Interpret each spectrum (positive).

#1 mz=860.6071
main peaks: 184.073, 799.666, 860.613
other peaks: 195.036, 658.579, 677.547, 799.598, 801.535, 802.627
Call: No annotation. Elutes at 7.5 min.

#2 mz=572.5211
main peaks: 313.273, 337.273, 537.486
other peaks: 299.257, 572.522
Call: Head-group and chain ions give diacylglycerol: DG 15:0_16:0, C34H66O5, [M+NH4]+. Elutes at 7.6 min.
Peak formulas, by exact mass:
- 572.522 = precursor
- 537.486 = C34H65O4+ (loss of H2O + NH3)
- 313.273 = C19H37O3+
- 299.257 = C18H35O3+

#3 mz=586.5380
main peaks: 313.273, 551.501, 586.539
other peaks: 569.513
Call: Lipid: DG 16:0_16:0 (C35H68O5, [M+NH4]+). Elutes at 7.8 min.
Peak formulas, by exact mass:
- 586.539 = precursor
- 569.513 = C35H69O5+ (loss of NH3)
- 551.501 = C35H67O4+ (loss of H2O + NH3)
- 313.273 = C19H37O3+

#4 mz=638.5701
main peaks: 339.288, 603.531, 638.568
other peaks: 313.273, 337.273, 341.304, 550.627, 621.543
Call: Lipid: DG 18:1_18:1 (C39H72O5, [M+NH4]+). Elutes at 8.0 min.
Peak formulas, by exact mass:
- 638.568 = precursor
- 621.543 = C39H73O5+ (loss of NH3)
- 603.531 = C39H71O4+ (loss of H2O + NH3)
- 341.304 = C21H41O3+
- 339.288 = C21H39O3+
- 337.273 = C21H37O3+
- 313.273 = C19H37O3+

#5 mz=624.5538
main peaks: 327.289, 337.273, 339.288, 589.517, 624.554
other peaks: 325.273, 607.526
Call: Level 3: DG 35:2 | C38H70O5 | [M+NH4]+. Only the total of carbons and double bonds is known. Elutes at 7.8 min.
Peak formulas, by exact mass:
- 624.554 = precursor
- 607.526 = C38H71O5+ (loss of NH3)
- 589.517 = C38H69O4+ (loss of H2O + NH3)
- 339.288 = C21H39O3+
- 337.273 = C21H37O3+
- 327.289 = C20H39O3+
- 325.273 = C20H37O3+

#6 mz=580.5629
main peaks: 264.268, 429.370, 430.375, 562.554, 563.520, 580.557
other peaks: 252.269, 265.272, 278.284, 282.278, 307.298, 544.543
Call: Lipid: Cer 18:1;O2/19:0 (C37H73NO3, [M+H]+). Double-bond positions are not determined. Elutes at 7.6 min.
Peak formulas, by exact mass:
- 562.554 = C37H72NO2+ (loss of H2O)
- 544.543 = C37H70NO+ (loss of 2 H2O)
- 307.298 = C21H39O+
- 282.278 = C18H36NO+
- 278.284 = C19H36N+
- 264.268 = C18H34N+
- 252.269 = C17H34N+

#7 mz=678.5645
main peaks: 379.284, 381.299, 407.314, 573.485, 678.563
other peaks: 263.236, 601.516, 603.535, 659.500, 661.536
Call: The ion is C41H76NO6+. Likely class: Glycerolipids. Confidence 0.99. Elutes at 8.1 min.
Peak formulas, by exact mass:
- 678.563 = precursor
- 661.536 = C41H73O6+ (loss of NH3)
- 603.535 = C39H71O4+ (loss of C2H5NO2)
- 601.516 = C39H69O4+ (loss of C2H7NO2)
- 573.485 = C37H65O4+
- 407.314 = C25H43O4+
- 381.299 = C23H41O4+
- 379.284 = C23H39O4+
- 263.236 = C18H31O+

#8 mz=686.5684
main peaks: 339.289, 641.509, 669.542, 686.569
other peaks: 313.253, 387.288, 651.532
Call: Fragments are those of a diacylglycerol. Mass fits DG 18:1_22:5, C43H72O5, as [M+NH4]+. Chain lengths come from the fragments; sn-positions and double-bond positions are open. Elutes at 7.6 min.
Peak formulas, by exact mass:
- 686.569 = precursor
- 669.542 = C43H73O5+ (loss of NH3)
- 651.532 = C43H71O4+ (loss of H2O + NH3)
- 387.288 = C25H39O3+
- 339.289 = C21H39O3+
- 313.253 = C22H33O+

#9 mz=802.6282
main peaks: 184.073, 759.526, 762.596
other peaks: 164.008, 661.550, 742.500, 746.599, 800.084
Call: [M+H]+ of PC 37:1, C45H88NO8P (rule-based lipid annotation). Elutes at 7.6 min.
Peak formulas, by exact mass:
- 762.596 = C42H85NO8P+ (loss of C3H4)
- 661.550 = C38H78O6P+
- 184.073 = C5H15NO4P+

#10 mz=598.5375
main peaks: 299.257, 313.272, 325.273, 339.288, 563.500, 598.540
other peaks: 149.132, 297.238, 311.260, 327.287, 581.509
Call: [M+NH4]+ of DG 33:1, C36H68O5 (rule-based lipid annotation). Elutes at 7.7 min.
Peak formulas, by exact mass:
- 598.540 = precursor
- 563.500 = C36H67O4+ (loss of H2O + NH3)
- 339.288 = C21H39O3+
- 325.273 = C20H37O3+
- 313.272 = C19H37O3+
- 299.257 = C18H35O3+
- 149.132 = C11H17+

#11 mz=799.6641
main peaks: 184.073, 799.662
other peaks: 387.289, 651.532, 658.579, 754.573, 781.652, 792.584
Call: Fragments are those of a sphingomyelin. Mass fits SM 41:2;O2, C46H91N2O6P, as [M+H]+. Only the total of carbons and double bonds is known. Elutes at 7.5 min.
Peak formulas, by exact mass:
- 799.662 = precursor
- 387.289 = C25H39O3+
- 184.073 = C5H15NO4P+

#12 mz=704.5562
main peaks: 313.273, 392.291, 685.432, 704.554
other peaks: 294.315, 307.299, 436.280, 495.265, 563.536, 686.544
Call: C39H79NO7P+; most likely C39H78NO7P as [M+H]+. No structure assigned. Likely class: Glycerophospholipids. Confidence 0.98. Elutes at 7.6 min.
Peak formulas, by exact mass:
- 704.554 = precursor
- 686.544 = C39H77NO6P+ (loss of H2O)
- 563.536 = C37H71O3+
- 436.280 = C21H43NO6P+
- 392.291 = C20H43NO4P+
- 313.273 = C19H37O3+
- 307.299 = C21H39O+
- 294.315 = C20H40N+

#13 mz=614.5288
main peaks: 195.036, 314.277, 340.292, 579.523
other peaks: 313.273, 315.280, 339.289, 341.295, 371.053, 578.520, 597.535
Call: No confident match or formula. Elutes at 8.0 min.

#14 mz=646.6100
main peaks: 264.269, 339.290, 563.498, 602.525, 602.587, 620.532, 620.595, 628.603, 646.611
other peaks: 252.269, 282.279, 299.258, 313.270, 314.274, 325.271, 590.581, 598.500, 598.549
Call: Cer 18:1;O2/24:2, C42H79NO3, [M+H]+; ceramide by its class-specific fragments. Elutes at 7.7 min.
Peak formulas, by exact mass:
- 646.611 = precursor
- 628.603 = C42H78NO2+ (loss of H2O)
- 620.595 = C40H78NO3+ (loss of C2H2)
- 602.587 = C40H76NO2+ (loss of C2H4O)
- 339.290 = C21H39O3+
- 299.258 = C18H35O3+
- 282.279 = C18H36NO+
- 264.269 = C18H34N+
- 252.269 = C17H34N+

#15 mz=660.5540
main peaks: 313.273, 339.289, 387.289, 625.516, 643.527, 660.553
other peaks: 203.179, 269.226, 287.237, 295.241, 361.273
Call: Fragments are those of a diacylglycerol. Mass fits DG 38:5, C41H70O5, as [M+NH4]+. Elutes at 7.6 min.
Peak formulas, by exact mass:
- 660.553 = precursor
- 643.527 = C41H71O5+ (loss of NH3)
- 625.516 = C41H69O4+ (loss of H2O + NH3)
- 387.289 = C25H39O3+
- 361.273 = C23H37O3+
- 339.289 = C21H39O3+
- 313.273 = C19H37O3+
- 295.241 = C22H31+
- 287.237 = C20H31O+
- 269.226 = C20H29+
- 203.179 = C15H23+

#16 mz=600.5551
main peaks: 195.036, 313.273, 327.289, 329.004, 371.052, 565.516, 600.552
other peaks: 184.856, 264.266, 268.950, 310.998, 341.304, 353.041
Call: Level 3: DG 16:0_17:0 | C36H70O5 | [M+NH4]+. Elutes at 8.1 min.
Peak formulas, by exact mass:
- 600.552 = precursor
- 565.516 = C36H69O4+ (loss of H2O + NH3)
- 341.304 = C21H41O3+
- 327.289 = C20H39O3+
- 313.273 = C19H37O3+

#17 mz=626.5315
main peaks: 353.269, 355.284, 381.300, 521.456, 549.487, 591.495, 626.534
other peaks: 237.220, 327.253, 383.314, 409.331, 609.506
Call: C37H72NO6+; most likely C37H68O6 as [M+NH4]+. No structure assigned. Likely class: Glycerolipids. Confidence 0.98. Elutes at 7.9 min.
Peak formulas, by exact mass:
- 626.534 = precursor
- 609.506 = C37H69O6+ (loss of NH3)
- 591.495 = C37H67O5+ (loss of H2O + NH3)
- 549.487 = C35H65O4+ (loss of C2H7NO2)
- 521.456 = C33H61O4+
- 409.331 = C25H45O4+
- 383.314 = C23H43O4+
- 381.300 = C23H41O4+
- 355.284 = C21H39O4+
- 353.269 = C21H37O4+
- 327.253 = C19H35O4+
- 237.220 = C16H29O+

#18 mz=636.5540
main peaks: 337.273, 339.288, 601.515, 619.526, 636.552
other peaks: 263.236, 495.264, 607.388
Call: [M+NH4]+ of DG 18:1_18:2, C39H70O5 (rule-based lipid annotation). Elutes at 7.6 min.
Peak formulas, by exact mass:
- 636.552 = precursor
- 619.526 = C39H71O5+ (loss of NH3)
- 339.288 = C21H39O3+
- 337.273 = C21H37O3+
- 263.236 = C18H31O+

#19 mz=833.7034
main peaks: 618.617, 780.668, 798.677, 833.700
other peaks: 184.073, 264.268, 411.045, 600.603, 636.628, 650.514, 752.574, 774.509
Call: Unknown. Elutes at 8.1 min.

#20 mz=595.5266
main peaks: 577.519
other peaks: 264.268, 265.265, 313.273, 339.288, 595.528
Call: Best ion formula, uncertain: C37H71O5+. Elutes at 7.9 min.
Peak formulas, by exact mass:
- 595.528 = precursor
- 577.519 = C37H69O4+ (loss of H2O)
- 339.288 = C21H39O3+
- 313.273 = C19H37O3+

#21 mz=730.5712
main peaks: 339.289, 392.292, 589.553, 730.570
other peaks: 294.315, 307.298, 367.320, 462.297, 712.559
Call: The ion is C41H81NO7P+. Likely class: Glycerophospholipids. Confidence 1.00. Elutes at 7.7 min.
Peak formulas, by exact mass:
- 730.570 = precursor
- 712.559 = C41H79NO6P+ (loss of H2O)
- 589.553 = C39H73O3+
- 462.297 = C23H45NO6P+
- 392.292 = C20H43NO4P+
- 367.320 = C23H43O3+
- 339.289 = C21H39O3+
- 307.298 = C21H39O+
- 294.315 = C20H40N+

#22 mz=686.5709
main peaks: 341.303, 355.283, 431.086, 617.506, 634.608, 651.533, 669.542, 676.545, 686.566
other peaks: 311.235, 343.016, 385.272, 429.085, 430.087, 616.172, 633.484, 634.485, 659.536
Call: Level 3: DG 18:0_22:6 | C43H72O5 | [M+NH4]+. Elutes at 8.0 min.
Peak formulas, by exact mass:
- 686.566 = precursor
- 669.542 = C43H73O5+ (loss of NH3)
- 651.533 = C43H71O4+ (loss of H2O + NH3)
- 385.272 = C25H37O3+
- 355.283 = C21H39O4+
- 341.303 = C21H41O3+
- 311.235 = C22H31O+

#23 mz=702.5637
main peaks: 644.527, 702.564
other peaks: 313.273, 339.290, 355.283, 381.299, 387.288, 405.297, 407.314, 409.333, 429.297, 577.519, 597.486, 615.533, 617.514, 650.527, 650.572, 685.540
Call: Best ion formula, uncertain: C43H76NO6+. Confidence 0.55. Elutes at 7.9 min.
Peak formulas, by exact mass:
- 702.564 = precursor
- 685.540 = C43H73O6+ (loss of NH3)
- 650.527 = C43H70O4+•
- 644.527 = C40H70NO5+ (loss of C3H6O)
- 617.514 = C39H69O5+ (loss of C4H7NO)
- 615.533 = C40H71O4+ (loss of C3H5NO2)
- 597.486 = C39H65O4+
- 577.519 = C37H69O4+
- 429.297 = C27H41O4+
- 409.333 = C28H43NO+•
- 407.314 = C25H43O4+
- 387.288 = C25H39O3+
- 381.299 = C23H41O4+
- 355.283 = C21H39O4+
- 339.290 = C21H39O3+
- 313.273 = C19H37O3+

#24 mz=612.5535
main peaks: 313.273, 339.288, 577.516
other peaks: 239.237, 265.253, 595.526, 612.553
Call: Fragments are those of a diacylglycerol. Mass fits DG 16:0_18:1, C37H70O5, as [M+NH4]+. Elutes at 7.9 min.
Peak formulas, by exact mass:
- 612.553 = precursor
- 595.526 = C37H71O5+ (loss of NH3)
- 577.516 = C37H69O4+ (loss of H2O + NH3)
- 339.288 = C21H39O3+
- 313.273 = C19H37O3+
- 265.253 = C18H33O+
- 239.237 = C16H31O+

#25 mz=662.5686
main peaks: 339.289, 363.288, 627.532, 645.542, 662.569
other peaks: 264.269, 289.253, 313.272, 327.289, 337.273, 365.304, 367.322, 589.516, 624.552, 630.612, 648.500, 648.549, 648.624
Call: Lipid: DG 18:1_20:3 (C41H72O5, [M+NH4]+). Elutes at 7.8 min.
Peak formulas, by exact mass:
- 662.569 = precursor
- 645.542 = C41H73O5+ (loss of NH3)
- 627.532 = C41H71O4+ (loss of H2O + NH3)
- 589.516 = C38H69O4+ (loss of C3H7NO)
- 367.322 = C23H43O3+
- 365.304 = C23H41O3+
- 363.288 = C23H39O3+
- 339.289 = C21H39O3+
- 337.273 = C21H37O3+
- 327.289 = C20H39O3+
- 313.272 = C19H37O3+
- 289.253 = C20H33O+
- 264.269 = C18H34N+

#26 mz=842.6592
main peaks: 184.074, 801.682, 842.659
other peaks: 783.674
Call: phosphatidylcholine; PC 40:2; C48H92NO8P; [M+H]+. Elutes at 8.0 min.
Peak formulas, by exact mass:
- 842.659 = precursor
- 184.074 = C5H15NO4P+

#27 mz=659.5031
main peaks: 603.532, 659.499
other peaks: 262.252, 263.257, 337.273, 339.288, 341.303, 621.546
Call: No confident match or formula. Elutes at 8.1 min.

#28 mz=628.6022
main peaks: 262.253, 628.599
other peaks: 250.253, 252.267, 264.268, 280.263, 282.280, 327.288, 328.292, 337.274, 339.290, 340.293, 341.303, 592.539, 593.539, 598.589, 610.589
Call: The ion is C42H78NO2+. Confidence 0.94. Elutes at 8.1 min.
Peak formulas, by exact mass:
- 628.599 = precursor
- 610.589 = C42H76NO+ (loss of H2O)
- 598.589 = C41H76NO+ (loss of CH2O)
- 282.280 = C18H36NO+
- 280.263 = C18H34NO+
- 264.268 = C18H34N+
- 262.253 = C18H32N+
- 252.267 = C17H34N+
- 250.253 = C17H32N+

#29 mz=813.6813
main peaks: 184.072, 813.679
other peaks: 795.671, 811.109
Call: sphingomyelin; SM 42:2;O2; C47H93N2O6P; [M+H]+. Elutes at 7.7 min.
Peak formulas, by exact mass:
- 813.679 = precursor
- 795.671 = C47H92N2O5P+ (loss of H2O)
- 184.072 = C5H15NO4P+

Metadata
Organism or sample type: Rattus norvegicus
Preparation in this study: Lipid extraction from supraspinatus muscle.
Study design: Rats received bilateral rotator cuff tears of the supraspinatus muscle. Muscle lipidomes were profiled at 0, 10, 30 and 60 days after surgery to follow changes over time.
Time: 60 days after surgery
Material: supraspinatus muscle
Health: rotator cuff tear
Setting: right shoulder
Title: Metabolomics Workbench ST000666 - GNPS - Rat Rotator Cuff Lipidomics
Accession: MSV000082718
